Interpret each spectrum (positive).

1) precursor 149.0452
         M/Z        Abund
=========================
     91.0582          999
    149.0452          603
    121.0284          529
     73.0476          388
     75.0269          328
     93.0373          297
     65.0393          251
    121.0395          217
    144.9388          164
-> Not annotated. RT = 6.1 min

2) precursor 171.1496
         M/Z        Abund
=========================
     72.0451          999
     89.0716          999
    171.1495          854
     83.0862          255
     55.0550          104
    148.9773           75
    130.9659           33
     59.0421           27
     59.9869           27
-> C9H19N2O+; most likely C9H18N2O as [M+H]+. No structure assigned. (p = 0.91). RT = 6.6 min.
Structure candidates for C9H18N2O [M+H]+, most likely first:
- 0.28 3-Cyclohexyl-1,1-dimethylurea, CN(C)C(=O)NC1CCCCC1
- 0.72 other

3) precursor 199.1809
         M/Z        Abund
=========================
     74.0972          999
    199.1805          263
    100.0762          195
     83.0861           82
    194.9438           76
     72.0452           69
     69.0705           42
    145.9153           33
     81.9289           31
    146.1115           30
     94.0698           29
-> C11H23N2O+; most likely C11H22N2O as [M+H]+. No structure assigned. Class: Organic carbonic acids and derivatives. (p = 0.95). RT = 6.3 min.
Structure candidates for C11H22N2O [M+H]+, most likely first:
- 0.20 3-cyclohexyl-1,1-diethylurea, CCN(CC)C(=O)NC1CCCCC1
- 0.80 other

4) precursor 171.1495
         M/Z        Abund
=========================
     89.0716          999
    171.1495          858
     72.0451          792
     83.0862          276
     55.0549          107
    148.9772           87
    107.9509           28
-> C9H19N2O+; most likely C9H18N2O as [M+H]+. No structure assigned. (p = 0.91). RT = 6.4 min.
Structure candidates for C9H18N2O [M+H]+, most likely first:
- 0.28 3-Cyclohexyl-1,1-dimethylurea, CN(C)C(=O)NC1CCCCC1
- 0.72 other

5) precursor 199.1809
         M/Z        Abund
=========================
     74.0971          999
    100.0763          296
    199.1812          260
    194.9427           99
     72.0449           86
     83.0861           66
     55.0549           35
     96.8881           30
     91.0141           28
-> C11H23N2O+; most likely C11H22N2O as [M+H]+. No structure assigned. Class: Organic carbonic acids and derivatives. (p = 0.96). RT = 6.1 min.
Structure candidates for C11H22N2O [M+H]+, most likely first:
- 0.20 3-cyclohexyl-1,1-diethylurea, CCN(CC)C(=O)NC1CCCCC1
- 0.80 other

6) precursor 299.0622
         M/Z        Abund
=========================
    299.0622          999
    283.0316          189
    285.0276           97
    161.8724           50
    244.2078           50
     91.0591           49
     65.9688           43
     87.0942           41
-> No annotation. RT = 6.3 min

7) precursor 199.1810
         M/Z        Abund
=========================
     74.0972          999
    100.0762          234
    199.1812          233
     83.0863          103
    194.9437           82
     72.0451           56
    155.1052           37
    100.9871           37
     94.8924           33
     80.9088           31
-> C11H23N2O+; most likely C11H22N2O as [M+H]+. No structure assigned. Class: Organic carbonic acids and derivatives. (p = 0.95). RT = 6.6 min.
Structure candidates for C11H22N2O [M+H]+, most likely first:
- 0.20 3-cyclohexyl-1,1-diethylurea, CCN(CC)C(=O)NC1CCCCC1
- 0.80 other

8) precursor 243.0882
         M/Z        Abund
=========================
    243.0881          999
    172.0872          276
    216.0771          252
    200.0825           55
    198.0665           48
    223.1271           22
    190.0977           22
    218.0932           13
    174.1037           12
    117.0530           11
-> C12H10N4O2, seen as [M+H]+; assigned to lumichrome, Cc1cc2nc3[nH]c(=O)[nH]c(=O)c3nc2cc1C. Class: Pteridines and derivatives. (p = 0.95). RT = 6.3 min.
Structure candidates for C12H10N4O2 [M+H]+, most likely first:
- 0.95 lumichrome, Cc1cc2nc3[nH]c(=O)[nH]c(=O)c3nc2cc1C
- 0.05 other

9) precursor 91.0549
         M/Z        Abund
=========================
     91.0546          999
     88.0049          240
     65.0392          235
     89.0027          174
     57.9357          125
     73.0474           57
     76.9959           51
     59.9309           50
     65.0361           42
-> Unknown. RT = 6.5 min

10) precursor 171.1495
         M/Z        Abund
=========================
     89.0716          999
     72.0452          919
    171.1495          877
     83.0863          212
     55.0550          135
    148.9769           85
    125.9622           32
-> C9H19N2O+; most likely C9H18N2O as [M+H]+. No structure assigned. (p = 0.91). RT = 6.1 min.
Structure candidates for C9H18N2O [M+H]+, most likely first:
- 0.28 3-Cyclohexyl-1,1-dimethylurea, CN(C)C(=O)NC1CCCCC1
- 0.72 other

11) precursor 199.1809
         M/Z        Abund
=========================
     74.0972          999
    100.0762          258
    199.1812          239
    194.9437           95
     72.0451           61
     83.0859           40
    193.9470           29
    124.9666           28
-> C11H23N2O+; most likely C11H22N2O as [M+H]+. No structure assigned. Class: Organic carbonic acids and derivatives. (p = 0.95). RT = 6.5 min.
Structure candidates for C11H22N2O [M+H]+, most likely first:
- 0.20 3-cyclohexyl-1,1-diethylurea, CCN(CC)C(=O)NC1CCCCC1
- 0.80 other

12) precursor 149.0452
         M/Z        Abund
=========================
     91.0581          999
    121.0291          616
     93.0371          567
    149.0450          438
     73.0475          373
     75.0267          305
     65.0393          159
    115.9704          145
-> Unassigned. RT = 6.2 min

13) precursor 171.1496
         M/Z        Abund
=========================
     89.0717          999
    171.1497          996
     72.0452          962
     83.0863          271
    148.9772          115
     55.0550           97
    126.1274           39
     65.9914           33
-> C9H19N2O+; most likely C9H18N2O as [M+H]+. No structure assigned. (p = 0.91). RT = 6.0 min.
Structure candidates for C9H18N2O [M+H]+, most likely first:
- 0.28 3-Cyclohexyl-1,1-dimethylurea, CN(C)C(=O)NC1CCCCC1
- 0.72 other

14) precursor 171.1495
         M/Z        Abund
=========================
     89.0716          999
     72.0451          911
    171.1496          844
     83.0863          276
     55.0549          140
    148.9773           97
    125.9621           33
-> C9H19N2O+; most likely C9H18N2O as [M+H]+. No structure assigned. (p = 0.91). RT = 6.5 min.
Structure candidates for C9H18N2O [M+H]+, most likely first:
- 0.28 3-Cyclohexyl-1,1-dimethylurea, CN(C)C(=O)NC1CCCCC1
- 0.72 other

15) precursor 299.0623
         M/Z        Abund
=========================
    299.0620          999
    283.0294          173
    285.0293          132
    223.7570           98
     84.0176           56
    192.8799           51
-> Unassigned. RT = 6.2 min

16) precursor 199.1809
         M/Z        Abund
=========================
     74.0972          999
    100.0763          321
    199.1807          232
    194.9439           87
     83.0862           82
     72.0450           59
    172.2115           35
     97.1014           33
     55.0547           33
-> C11H23N2O+; most likely C11H22N2O as [M+H]+. No structure assigned. Class: Organic carbonic acids and derivatives. (p = 0.96). RT = 6.4 min.
Structure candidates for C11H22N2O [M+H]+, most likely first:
- 0.20 3-cyclohexyl-1,1-diethylurea, CCN(CC)C(=O)NC1CCCCC1
- 0.80 other

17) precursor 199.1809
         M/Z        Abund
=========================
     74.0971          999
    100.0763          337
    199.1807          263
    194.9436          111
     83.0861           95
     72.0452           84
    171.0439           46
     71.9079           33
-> C11H23N2O+; most likely C11H22N2O as [M+H]+. No structure assigned. Class: Organic carbonic acids and derivatives. (p = 0.95). RT = 6.2 min.
Structure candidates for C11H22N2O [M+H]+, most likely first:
- 0.20 3-cyclohexyl-1,1-diethylurea, CCN(CC)C(=O)NC1CCCCC1
- 0.80 other

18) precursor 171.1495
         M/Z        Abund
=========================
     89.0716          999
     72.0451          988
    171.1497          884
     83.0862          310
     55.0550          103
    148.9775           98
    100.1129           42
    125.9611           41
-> C9H19N2O+; most likely C9H18N2O as [M+H]+. No structure assigned. (p = 0.90). RT = 6.2 min.
Structure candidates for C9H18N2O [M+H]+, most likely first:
- 0.28 3-Cyclohexyl-1,1-dimethylurea, CN(C)C(=O)NC1CCCCC1
- 0.72 other

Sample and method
Organism or sample type: Synechococcus elongatus
Mass spectrometer: Q Exactive HF
Treatment: CutA protein flow injection
Extract: 80% methanol
Genotype: wild type
Data set: Native metabolomics of E.coli CutA with cell extracts of E.coli and S.elongatus WT and deltaCutA
Tags: CutA, native metabolomics
